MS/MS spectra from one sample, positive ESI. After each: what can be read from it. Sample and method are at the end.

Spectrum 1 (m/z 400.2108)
(400.210 | 91)(C21H31NNaO5+ precursor)  (398.197 | 12)  (383.202 | 7)  (382.202 | 19)  (287.183 | 4)  (208.133 | 5)(C12H18NO2+)  (182.087 | 12)  (181.086 | 100)(C10H13O3+)  (175.039 | 19)(C10H7O3+)  (151.076 | 24)(C9H11O2+)  (148.050 | 6)  (145.025 | 7)  (137.048 | 15)(C7H7NO2+•)  (114.066 | 6)  (112.076 | 4)(C6H10NO+)
Annotation: C21H31NNaO5+; most likely C21H31NO5 as [M+Na]+. No structure assigned. Class: Benzodioxoles. This ion alone may not settle the call. Retention time: 5.4 min.

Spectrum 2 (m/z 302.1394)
(284.128 | 16)(C17H18NO3+)  (215.069 | 3)  (200.044 | 9)  (199.040 | 75)(C12H7O3+)  (189.054 | 13)(C11H9O3+ from *C1OC1C=Cc1ccc2c(c1)OCO2)  (188.050 | 5)  (169.066 | 11)  (161.060 | 11)(C10H9O2+)  (159.045 | 4)(C10H7O2+)  (141.070 | 8)  (141.034 | 3)  (131.049 | 30)(C9H7O+)  (113.078 | 6)  (112.076 | 100)(C6H10NO+ from *C(=O)N1CCCCC1)  (103.054 | 7)(C8H7+)  (86.097 | 4)(C5H12N+ from *N1CCCCC1)  (84.081 | 4)(C5H10N+ tetrahydropyridinium (piperidine type))  (69.071 | 6)
Annotation: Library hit: O=C(C1OC1C=Cc1ccc2c(c1)OCO2)N1CCCCC1; C17H19NO4; [M+H]+. (Organoheterocyclic compounds > Benzodioxoles). Retention time: 5.3 min.

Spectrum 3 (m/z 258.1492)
(258.150 | 11)(C16H20NO2+ precursor)  (174.064 | 8)  (173.060 | 100)(C11H9O2+)  (155.061 | 29)  (152.106 | 6)(C9H14NO+)  (151.099 | 8)  (145.065 | 29)(C10H9O+)  (131.049 | 10)(C9H7O+)  (117.070 | 17)(C9H9+)  (115.054 | 5)(C9H7+)  (107.049 | 14)(C7H7O+)
Annotation: The ion is C16H20NO2+. Retention time: 5.2 min.

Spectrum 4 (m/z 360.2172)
(360.217 | 35)(C21H30NO4+ precursor)  (330.170 | 17)(C19H24NO4+)  (257.118 | 6)  (229.122 | 5)(C15H17O2+)  (227.070 | 5)  (199.111 | 4)  (199.074 | 3)  (173.059 | 3)  (136.047 | 7)  (135.044 | 100)(C8H7O2+)  (112.076 | 4)  (107.085 | 4)(C8H11+)  (86.097 | 49)(C5H12N+)
Annotation: The ion is C21H30NO4+. Class: Benzodioxoles. Retention time: 5.4 min.

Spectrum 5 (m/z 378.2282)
(361.221 | 9)  (360.218 | 48)(C21H30NO4+)  (275.128 | 5)(C16H19O4+)  (257.118 | 11)  (229.123 | 8)(C15H17O2+)  (199.113 | 6)  (173.059 | 7)(C11H9O2+)  (161.059 | 6)(C10H9O2+)  (154.124 | 5)  (151.113 | 4)  (149.022 | 5)(C8H5O3+)  (137.046 | 4)  (136.046 | 6)  (135.045 | 100)(C8H7O2+)  (107.087 | 5)  (87.100 | 4)  (86.097 | 79)(C5H12N+)
Annotation: C21H32NO5+; most likely C21H31NO5 as [M+H]+. No structure assigned. Class: Benzodioxoles. Retention time: 5.4 min.
Candidates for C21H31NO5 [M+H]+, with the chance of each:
  19% O=C(CCCCCCC(O)C(O)c1ccc2c(c1)OCO2)N1CCCCC1 (in silico)
  81% something else

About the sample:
Source given for the study: food metagenome
Instrument: maXis
Study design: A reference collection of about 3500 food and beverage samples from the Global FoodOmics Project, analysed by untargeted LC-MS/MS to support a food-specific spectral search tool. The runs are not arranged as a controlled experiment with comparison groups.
Sample metadata: extract: ethanol; material: food and beverage; method: C18 RP-UHPLC, Bruker maXis Impact Q-TOF, positive mode LC-MS/MS
Project: Global Foodomics dataset 3500
